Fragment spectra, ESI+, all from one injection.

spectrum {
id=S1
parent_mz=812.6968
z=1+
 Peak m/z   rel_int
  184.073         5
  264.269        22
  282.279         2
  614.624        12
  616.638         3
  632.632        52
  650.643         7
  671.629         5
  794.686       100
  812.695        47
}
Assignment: Likely formula C48H93NO8 ([M+H]+, ion C48H94NO8+). Class: Sphingolipids. Confidence 1.00. tR 504 s.
Annotated peaks: 264.269 C18H34N+ | 614.624 C42H80NO+ | 650.643 C42H84NO3+ | 794.686 C48H92NO7+ | 812.695 precursor

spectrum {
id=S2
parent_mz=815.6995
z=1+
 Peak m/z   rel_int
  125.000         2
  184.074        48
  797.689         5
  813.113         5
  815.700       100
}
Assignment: sphingomyelin; SM 42:1;O2; C47H95N2O6P; [M+H]+. Sum composition; the individual chains are not resolved. tR 493 s.
Annotated peaks: 125.000 C2H6O4P+ | 184.074 C5H15NO4P+ | 797.689 C47H94N2O5P+ | 815.700 precursor

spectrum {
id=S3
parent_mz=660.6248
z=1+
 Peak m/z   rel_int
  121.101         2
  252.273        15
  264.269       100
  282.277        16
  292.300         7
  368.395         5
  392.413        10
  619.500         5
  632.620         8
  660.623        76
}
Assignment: Fragments are those of a ceramide. Mass fits Cer 18:1;O2/25:2, C43H81NO3, as [M+H]+. tR 533 s.
Annotated peaks: 264.269 C18H34N+ | 292.300 C20H38N+ | 660.623 precursor

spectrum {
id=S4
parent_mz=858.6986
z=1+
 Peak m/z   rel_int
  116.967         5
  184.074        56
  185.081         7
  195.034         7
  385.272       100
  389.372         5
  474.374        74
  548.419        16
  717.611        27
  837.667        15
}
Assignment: PC 41:1, C49H96NO8P, [M+H]+; phosphatidylcholine by its class-specific fragments. Only the total of carbons and double bonds is known. tR 491 s.
Annotated peaks: 184.074 C5H15NO4P+ | 185.081 C9H13O4+ | 385.272 C18H42O6P+ | 474.374 C26H53NO4P+

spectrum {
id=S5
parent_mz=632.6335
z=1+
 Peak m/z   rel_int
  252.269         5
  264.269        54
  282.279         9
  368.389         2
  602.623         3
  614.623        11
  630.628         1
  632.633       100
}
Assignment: Composition C42H82NO2+; not identified further. Confidence 1.00. tR 536 s.
Annotated peaks: 252.269 C17H34N+ | 264.269 C18H34N+ | 282.279 C18H36NO+ | 602.623 C41H80NO+ | 614.623 C42H80NO+

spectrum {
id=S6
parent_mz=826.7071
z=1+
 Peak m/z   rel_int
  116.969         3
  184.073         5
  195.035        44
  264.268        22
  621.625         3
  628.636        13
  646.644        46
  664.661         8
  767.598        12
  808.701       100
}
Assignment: Likely formula C49H95NO8 ([M+H]+, ion C49H96NO8+). Confidence 0.93. tR 514 s.
Annotated peaks: 264.268 C18H34N+ | 646.644 C47H82+• | 664.661 C43H86NO3+ | 808.701 C49H94NO7+

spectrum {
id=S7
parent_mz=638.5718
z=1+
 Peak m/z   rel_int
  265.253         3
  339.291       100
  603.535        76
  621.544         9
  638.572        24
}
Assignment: Head-group and chain ions give diacylglycerol: DG 18:1_18:1, C39H72O5, [M+NH4]+. tR 481 s.
Annotated peaks: 339.291 C21H39O3+ | 603.535 C39H71O4+ | 621.544 C39H73O5+ | 638.572 precursor

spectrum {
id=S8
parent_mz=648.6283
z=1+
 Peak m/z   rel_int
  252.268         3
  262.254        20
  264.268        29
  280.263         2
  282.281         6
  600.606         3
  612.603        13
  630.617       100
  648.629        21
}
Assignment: Likely formula C42H81NO3 ([M+H]+, ion C42H82NO3+). Class: Sphingolipids. Confidence 0.99. tR 511 s.
Annotated peaks: 262.254 C18H32N+ | 282.281 C18H36NO+ | 630.617 C42H80NO2+ | 648.629 precursor

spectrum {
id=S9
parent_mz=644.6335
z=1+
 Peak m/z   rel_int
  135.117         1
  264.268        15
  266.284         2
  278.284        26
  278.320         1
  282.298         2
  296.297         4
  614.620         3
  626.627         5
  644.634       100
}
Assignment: Composition C43H82NO2+; not identified further. Class: Sphingolipids. Confidence 1.00. tR 518 s.
Annotated peaks: 264.268 C18H34N+ | 266.284 C18H36N+ | 278.284 C19H36N+ | 626.627 C43H80NO+ | 644.634 precursor

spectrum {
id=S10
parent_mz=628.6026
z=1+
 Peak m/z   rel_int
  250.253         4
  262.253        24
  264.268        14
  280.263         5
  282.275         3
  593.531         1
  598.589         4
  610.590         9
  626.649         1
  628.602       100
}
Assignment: Composition C42H78NO2+; not identified further. Confidence 0.99. tR 488 s.
Annotated peaks: 250.253 C17H32N+ | 262.253 C18H32N+ | 264.268 C18H34N+ | 280.263 C18H34NO+ | 610.590 C42H76NO+ | 628.602 precursor

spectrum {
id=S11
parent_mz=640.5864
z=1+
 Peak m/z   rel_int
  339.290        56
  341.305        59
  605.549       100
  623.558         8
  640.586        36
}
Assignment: diacylglycerol; DG 18:0_18:1; C39H74O5; [M+NH4]+. Chain lengths come from the fragments; sn-positions and double-bond positions are open. tR 506 s.
Annotated peaks: 339.290 C21H39O3+ | 341.305 C21H41O3+ | 605.549 C39H73O4+ | 640.586 precursor

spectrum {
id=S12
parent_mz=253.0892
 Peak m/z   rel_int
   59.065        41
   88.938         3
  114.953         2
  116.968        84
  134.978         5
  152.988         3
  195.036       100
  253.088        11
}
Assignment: Unknown. tR 500 s.

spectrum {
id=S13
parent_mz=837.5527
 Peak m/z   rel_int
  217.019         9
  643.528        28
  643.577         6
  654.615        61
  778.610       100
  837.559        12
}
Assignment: No confident match or formula. tR 487 s.

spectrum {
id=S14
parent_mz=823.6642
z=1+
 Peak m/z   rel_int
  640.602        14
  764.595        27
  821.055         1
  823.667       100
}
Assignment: Likely formula C46H93N2O6P ([M+Na]+, ion C46H93N2NaO6P+). Class: Sphingolipids. Confidence 0.99. tR 479 s.
Annotated peaks: 764.595 C43H84NNaO6P+ | 823.667 precursor

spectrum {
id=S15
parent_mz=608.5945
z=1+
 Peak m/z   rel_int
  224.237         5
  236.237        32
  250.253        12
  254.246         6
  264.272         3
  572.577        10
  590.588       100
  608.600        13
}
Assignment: Likely formula C39H77NO3 ([M+H]+, ion C39H78NO3+). Class: Sphingolipids. Confidence 0.97. tR 495 s.
Annotated peaks: 224.237 C15H30N+ | 236.237 C16H30N+ | 250.253 C17H32N+ | 572.577 C39H74NO+ | 590.588 C39H76NO2+ | 608.600 precursor

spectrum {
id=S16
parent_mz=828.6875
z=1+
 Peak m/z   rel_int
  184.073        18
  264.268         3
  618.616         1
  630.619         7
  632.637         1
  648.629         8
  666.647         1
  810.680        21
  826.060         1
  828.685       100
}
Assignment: C48H94NO9+ fits the precursor and fragments; [M+H]+ of C48H93NO9. Structure not assigned. tR 491 s.
Annotated peaks: 184.073 C9H12O4+• | 264.268 C18H34N+ | 630.619 C42H80NO2+ | 632.637 C42H82NO2+ | 648.629 C42H82NO3+ | 810.680 C48H92NO8+ | 828.685 precursor

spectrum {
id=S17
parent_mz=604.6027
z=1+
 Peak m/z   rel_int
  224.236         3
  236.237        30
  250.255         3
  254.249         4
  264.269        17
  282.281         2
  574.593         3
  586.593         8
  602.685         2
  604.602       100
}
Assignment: Composition C40H78NO2+; not identified further. Class: Sphingolipids. Confidence 0.99. tR 510 s.
Annotated peaks: 236.237 C16H30N+ | 254.249 C16H32NO+ | 264.269 C18H34N+ | 282.281 C18H36NO+ | 574.593 C39H76NO+ | 586.593 C40H76NO+ | 604.602 precursor

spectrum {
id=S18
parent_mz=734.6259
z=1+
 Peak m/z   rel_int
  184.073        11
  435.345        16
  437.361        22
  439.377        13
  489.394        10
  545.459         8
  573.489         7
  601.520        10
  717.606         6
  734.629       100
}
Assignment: Lipid: TG 42:3 (C45H80O6, [M+NH4]+). tR 539 s.
Annotated peaks: 435.345 C27H47O4+ | 439.377 C27H51O4+ | 489.394 C31H53O4+ | 545.459 C35H61O4+ | 573.489 C37H65O4+ | 601.520 C39H69O4+ | 717.606 C45H81O6+ | 734.629 precursor

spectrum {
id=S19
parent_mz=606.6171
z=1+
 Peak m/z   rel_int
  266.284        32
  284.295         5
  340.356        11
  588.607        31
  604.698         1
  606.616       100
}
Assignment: Composition C40H80NO2+; not identified further. Class: Sphingolipids. Confidence 1.00. tR 513 s.
Annotated peaks: 266.284 C18H36N+ | 284.295 C18H38NO+ | 588.607 C40H78NO+ | 606.616 precursor
Ranked candidates for C40H79NO2 [M+H]+: N-[(E,2S,3R)-3-hydroxyoctadec-4-en-2-yl]docosanamide, CCCCCCCCCCCCCC=CC(O)C(C)NC(=O)CCCCCCCCCCCCCCCCCCCCC (43%) | CCCCCCCCCCCCCC=CC(O)CCNC(=O)CCCCCCCCCCCCCCCCCCCCC (in silico) (3%) | CCCCCCCCCCCCCC=CCC(CO)NC(=O)CCCCCCCCCCCCCCCCCCCCC (in silico) (3%) | something else (51%)

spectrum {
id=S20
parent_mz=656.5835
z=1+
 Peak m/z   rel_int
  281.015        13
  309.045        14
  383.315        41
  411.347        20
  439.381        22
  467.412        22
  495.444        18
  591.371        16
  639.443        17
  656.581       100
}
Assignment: Level 3: TG 36:0 | C39H74O6 | [M+NH4]+. Only the total of carbons and double bonds is known. tR 524 s.
Annotated peaks: 383.315 C23H43O4+ | 411.347 C25H47O4+ | 439.381 C27H51O4+ | 467.412 C29H55O4+ | 495.444 C31H59O4+ | 656.581 precursor

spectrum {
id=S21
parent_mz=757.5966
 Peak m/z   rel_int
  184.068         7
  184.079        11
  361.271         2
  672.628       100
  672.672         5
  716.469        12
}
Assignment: Unknown. tR 536 s.

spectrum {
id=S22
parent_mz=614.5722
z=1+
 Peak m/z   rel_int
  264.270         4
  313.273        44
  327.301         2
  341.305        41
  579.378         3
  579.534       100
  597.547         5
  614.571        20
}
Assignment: DG 16:0_18:0, C37H72O5, [M+NH4]+; diacylglycerol by its class-specific fragments. tR 503 s.
Annotated peaks: 313.273 C19H37O3+ | 341.305 C21H41O3+ | 579.534 C37H71O4+ | 597.547 C37H73O5+ | 614.571 precursor

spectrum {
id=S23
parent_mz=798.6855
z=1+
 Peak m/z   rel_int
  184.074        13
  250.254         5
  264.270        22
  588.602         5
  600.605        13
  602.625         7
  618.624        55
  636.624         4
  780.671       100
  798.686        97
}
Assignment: Likely formula C47H91NO8 ([M+H]+, ion C47H92NO8+). Class: Sphingolipids. Confidence 1.00. tR 490 s.
Annotated peaks: 184.074 C9H12O4+• | 250.254 C17H32N+ | 264.270 C18H34N+ | 602.625 C41H80NO+ | 780.671 C47H90NO7+ | 798.686 precursor

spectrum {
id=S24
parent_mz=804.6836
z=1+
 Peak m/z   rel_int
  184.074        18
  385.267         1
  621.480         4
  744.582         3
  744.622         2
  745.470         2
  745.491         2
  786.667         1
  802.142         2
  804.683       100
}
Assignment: Level 3: PC O-38:0 | C46H94NO7P | [M+H]+. tR 517 s.
Annotated peaks: 184.074 C5H15NO4P+ | 804.683 precursor

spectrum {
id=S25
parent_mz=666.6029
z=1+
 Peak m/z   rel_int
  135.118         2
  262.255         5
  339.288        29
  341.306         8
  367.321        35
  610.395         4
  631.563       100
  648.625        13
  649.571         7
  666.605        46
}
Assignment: [M+NH4]+ of DG 18:1_20:1, C41H76O5 (rule-based lipid annotation). tR 511 s.
Annotated peaks: 341.306 C21H41O3+ | 367.321 C23H43O3+ | 666.605 precursor

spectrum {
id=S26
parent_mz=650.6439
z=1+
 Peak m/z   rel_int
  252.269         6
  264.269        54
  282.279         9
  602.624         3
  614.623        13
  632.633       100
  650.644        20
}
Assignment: Fragments are those of a ceramide. Mass fits Cer 18:1;O2/24:0, C42H83NO3, as [M+H]+. Double-bond positions are not determined. tR 533 s.
Annotated peaks: 252.269 C17H34N+ | 264.269 C18H34N+ | 282.279 C18H36NO+ | 614.623 C42H80NO+ | 632.633 C42H82NO2+ | 650.644 precursor

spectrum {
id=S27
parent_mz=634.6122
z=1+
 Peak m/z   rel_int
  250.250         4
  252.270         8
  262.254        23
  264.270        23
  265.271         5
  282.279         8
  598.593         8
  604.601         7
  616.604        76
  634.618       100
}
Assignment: ceramide; Cer 41:2;O2; C41H79NO3; [M+H]+. Sum composition; the individual chains are not resolved. tR 503 s.
Annotated peaks: 252.270 C17H34N+ | 262.254 C18H32N+ | 264.270 C18H34N+ | 282.279 C18H36NO+ | 598.593 C41H76NO+ | 604.601 C40H78NO2+ | 616.604 C41H78NO2+ | 634.618 precursor

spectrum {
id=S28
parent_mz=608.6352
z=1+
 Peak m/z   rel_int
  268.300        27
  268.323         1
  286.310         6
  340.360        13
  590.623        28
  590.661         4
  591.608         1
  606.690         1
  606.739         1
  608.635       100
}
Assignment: Likely formula C40H81NO2 ([M+H]+, ion C40H82NO2+). Class: Fatty Acyls. Confidence 1.00. tR 535 s.
Annotated peaks: 268.300 C18H38N+ | 286.310 C18H40NO+ | 340.360 C22H46NO+ | 590.623 C40H80NO+ | 608.635 precursor
Ranked candidates for C40H81NO2 [M+H]+: N-[(2S,3R)-3-hydroxyoctadecan-2-yl]docosanamide, CCCCCCCCCCCCCCCCCCCCCC(=O)NC(C)C(O)CCCCCCCCCCCCCCC (30%) | CCCCCCCCCCCCCCCCCCCCCC(=O)NC(CO)CCCCCCCCCCCCCCCC (in silico) (5%) | something else (65%)

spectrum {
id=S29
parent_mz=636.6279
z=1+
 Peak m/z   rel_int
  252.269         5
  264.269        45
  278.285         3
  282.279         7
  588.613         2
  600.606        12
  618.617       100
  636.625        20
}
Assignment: Cer 18:1;O2/23:0, C41H81NO3, [M+H]+; ceramide by its class-specific fragments. tR 518 s.
Annotated peaks: 252.269 C17H34N+ | 264.269 C18H34N+ | 282.279 C18H36NO+ | 618.617 C41H80NO2+ | 636.625 precursor

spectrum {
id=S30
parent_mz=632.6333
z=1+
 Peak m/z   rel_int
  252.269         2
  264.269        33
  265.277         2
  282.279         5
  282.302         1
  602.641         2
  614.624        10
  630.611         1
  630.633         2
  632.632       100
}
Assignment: Composition C42H82NO2+; not identified further. Confidence 1.00. tR 503 s.
Annotated peaks: 252.269 C17H34N+ | 264.269 C18H34N+ | 282.279 C18H36NO+ | 614.624 C42H80NO+ | 632.632 precursor

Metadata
Organism: Homo sapiens
Material: plasma
Method: QTOF positive mode
Dataset: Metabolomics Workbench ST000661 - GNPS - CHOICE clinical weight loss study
